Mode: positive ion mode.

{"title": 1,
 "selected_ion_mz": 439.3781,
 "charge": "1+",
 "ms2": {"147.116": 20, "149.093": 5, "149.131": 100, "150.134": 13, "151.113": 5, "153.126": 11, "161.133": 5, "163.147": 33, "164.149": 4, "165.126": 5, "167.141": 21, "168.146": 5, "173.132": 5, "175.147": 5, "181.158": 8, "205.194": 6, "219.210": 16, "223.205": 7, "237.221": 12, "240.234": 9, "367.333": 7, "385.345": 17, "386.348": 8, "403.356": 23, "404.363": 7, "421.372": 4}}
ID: Main product ions: 403.356 C27H47O2+, 385.345 C27H45O+, 219.210 C16H27+, 163.147 C12H19+, 149.131 C11H17+, 147.116 C11H15+. C27H51O4+; most likely C27H50O4 as [M+H]+. No structure assigned. Likely class: Fatty Acyls. Elutes at 362 s.
Candidates for C27H50O4 [M+H]+, with the chance of each: C=CCCCCCCCCCC(=O)OCCCCCCCCCCCCCCC(=O)O (0.18); 3-undec-10-enoyloxyhexadecanoic acid, C=CCCCCCCCCC(=O)OC(CCCCCCCCCCCCC)CC(=O)O (0.04); C=CCCCCCCCCCC(=O)OC(CCCCCCCCCCCC)CC(=O)O (in silico) (0.03); not listed (0.75)

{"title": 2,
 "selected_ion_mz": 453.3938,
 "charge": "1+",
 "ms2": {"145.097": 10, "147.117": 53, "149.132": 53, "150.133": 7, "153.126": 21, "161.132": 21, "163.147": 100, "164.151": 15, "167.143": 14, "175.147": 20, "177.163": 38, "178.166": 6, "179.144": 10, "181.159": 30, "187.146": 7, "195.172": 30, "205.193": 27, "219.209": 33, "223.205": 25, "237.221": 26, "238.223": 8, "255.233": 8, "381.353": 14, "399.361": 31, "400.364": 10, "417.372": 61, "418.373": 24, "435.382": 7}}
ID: Fragments: 417.372 C28H49O2+, 163.147 C12H19+. C28H53O4+; most likely C28H52O4 as [M+H]+. No structure assigned. Likely class: Fatty Acyls. Elutes at 376 s.
Candidates for C28H52O4 [M+H]+, with the chance of each: C=CCCCCCCCCCC(=O)OC(CCCCCCCCCCCCC)CC(=O)O (in silico) (0.06); C=CCCCCCCCCCC(=O)OC(CCCCCCCCCCCCCC)C(=O)O (in silico) (0.04); not listed (0.90)

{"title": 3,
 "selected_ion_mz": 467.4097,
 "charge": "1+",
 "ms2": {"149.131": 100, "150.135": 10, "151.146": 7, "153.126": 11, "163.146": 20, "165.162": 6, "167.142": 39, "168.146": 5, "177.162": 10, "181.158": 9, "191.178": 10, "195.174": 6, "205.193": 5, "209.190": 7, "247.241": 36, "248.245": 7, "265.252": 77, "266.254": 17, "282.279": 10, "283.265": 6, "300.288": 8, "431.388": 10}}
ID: [M+H]+ of C29H54O4: 3-hydroxy undecanoic acid-C18:1, CCCCCCCCC=CCCCCCCCC(=O)OC(CCCCCCCC)CC(=O)O, or an isomer much like it. Likely class: Fatty Acyls. Elutes at 388 s.
Candidates for C29H54O4 [M+H]+, with the chance of each: 3-hydroxy undecanoic acid-C18:1, CCCCCCCCC=CCCCCCCCC(=O)OC(CCCCCCCC)CC(=O)O (0.19); 7-[(Z)-octadec-9-enoyl]oxyundecanoic acid, CCCCCCCCC=CCCCCCCCC(=O)OC(CCCC)CCCCCC(=O)O (0.06); CCCCCCCCC=CCCCCCCCC(=O)OC(CCCCCC)CCCC(=O)O (in silico) (0.03); not listed (0.72)

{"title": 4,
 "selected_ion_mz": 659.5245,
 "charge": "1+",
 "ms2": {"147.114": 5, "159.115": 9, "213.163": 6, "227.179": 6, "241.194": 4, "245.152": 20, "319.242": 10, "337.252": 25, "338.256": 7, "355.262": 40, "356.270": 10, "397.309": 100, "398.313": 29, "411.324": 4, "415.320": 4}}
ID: Fragments: 397.309 C27H41O2+, 355.262 C24H35O2+, 337.252 C24H33O+, 245.152 C16H21O2+. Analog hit: *OC1CCC2(C)C(C1)CC(O)C1C2CC(O)C2(C)C(C(C)CCC(=O)O)CCC12 with * = one 14:1 acyl chain | [M+H]+ | delta +42.0470 | +C3H6. Likely C41H70O6, observed as [M+H]+. Most simply C3H6 more (longer chain), position undetermined. Treat the relationship as a lead only. Elutes at 395 s.

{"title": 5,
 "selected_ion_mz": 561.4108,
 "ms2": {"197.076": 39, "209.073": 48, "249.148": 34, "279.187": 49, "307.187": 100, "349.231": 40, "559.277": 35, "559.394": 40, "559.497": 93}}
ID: Unknown. Elutes at 422 s.

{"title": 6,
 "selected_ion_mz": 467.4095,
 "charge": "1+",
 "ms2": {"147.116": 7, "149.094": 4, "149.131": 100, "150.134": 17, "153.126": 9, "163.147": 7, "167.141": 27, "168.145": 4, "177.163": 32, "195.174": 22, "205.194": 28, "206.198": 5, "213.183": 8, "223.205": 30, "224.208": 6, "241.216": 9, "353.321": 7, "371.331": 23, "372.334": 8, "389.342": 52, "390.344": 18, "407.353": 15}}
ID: Peaks explained: 389.342 C26H45O2+, 149.131 C11H17+. C29H55O4+; most likely C29H54O4 as [M+H]+. No structure assigned. Likely class: Fatty Acyls. Elutes at 423 s.
Candidates for C29H54O4 [M+H]+, with the chance of each: 3-[(Z)-pentadec-10-enoyl]oxytetradecanoic acid, CCCCC=CCCCCCCCCC(=O)OC(CCCCCCCCCCC)CC(=O)O (0.08); C=CCCCCCCCCC(=O)OC(CCCCCCCCCCCCCCCC)C(=O)O (in silico) (0.05); 3-tridec-12-enoyloxyhexadecanoic acid, C=CCCCCCCCCCCC(=O)OC(CCCCCCCCCCCCC)CC(=O)O (0.05); 3-[(Z)-tetradec-9-enoyl]oxypentadecanoic acid, CCCCC=CCCCCCCCC(=O)OC(CCCCCCCCCCCC)CC(=O)O (0.05); C=CCCCCCCCCC(=O)OC(CCCCCCCCCCCCCCC)CC(=O)O (in silico) (0.03); not listed (0.74)

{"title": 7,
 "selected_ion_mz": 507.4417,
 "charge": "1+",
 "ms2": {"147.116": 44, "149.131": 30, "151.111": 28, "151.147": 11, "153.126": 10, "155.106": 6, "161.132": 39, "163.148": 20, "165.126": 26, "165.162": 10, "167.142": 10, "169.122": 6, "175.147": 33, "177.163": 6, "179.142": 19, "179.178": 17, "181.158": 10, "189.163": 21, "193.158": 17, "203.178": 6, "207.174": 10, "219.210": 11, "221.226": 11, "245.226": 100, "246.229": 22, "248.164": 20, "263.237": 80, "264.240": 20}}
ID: Fragment formulas: 263.237 C18H31O+, 245.226 C18H29+, 161.132 C12H17+, 147.116 C11H15+. Composition C32H59O4+; not identified further. Likely class: Fatty Acyls. Elutes at 444 s.

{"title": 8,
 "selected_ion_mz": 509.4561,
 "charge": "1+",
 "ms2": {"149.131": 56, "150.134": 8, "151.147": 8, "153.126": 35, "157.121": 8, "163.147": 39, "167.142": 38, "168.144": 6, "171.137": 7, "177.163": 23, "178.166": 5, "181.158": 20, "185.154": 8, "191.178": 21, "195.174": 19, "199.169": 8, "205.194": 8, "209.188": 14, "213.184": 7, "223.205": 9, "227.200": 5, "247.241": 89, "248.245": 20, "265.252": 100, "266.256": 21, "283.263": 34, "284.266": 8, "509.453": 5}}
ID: Composition C32H61O4+; not identified further. Likely class: Fatty Acyls. Elutes at 464 s.

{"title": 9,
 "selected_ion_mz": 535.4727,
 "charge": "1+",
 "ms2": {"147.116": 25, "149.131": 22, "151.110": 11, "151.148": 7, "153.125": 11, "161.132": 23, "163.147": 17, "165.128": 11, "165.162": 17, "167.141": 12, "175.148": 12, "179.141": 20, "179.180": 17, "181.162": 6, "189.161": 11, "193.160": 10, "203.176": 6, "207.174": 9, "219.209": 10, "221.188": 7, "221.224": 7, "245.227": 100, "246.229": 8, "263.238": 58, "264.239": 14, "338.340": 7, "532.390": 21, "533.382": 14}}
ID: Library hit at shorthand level: *OC(CC=CCCCCCCCC(=O)O)CCCCCC with * = one 16:1 acyl chain | C34H62O4 | [M+H]+. Double-bond position and branching are not determined. Elutes at 473 s.

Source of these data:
Mass spectrometer: maXis
Run type: standard
Method: LC-MS/MS, maXis Q-ToF, positive mode
Material: synthetic acyl ester mixture with fatty acid C24:0
Dataset: Synthetic mixtures of acyl esters
Tags: acyl esters, lipid
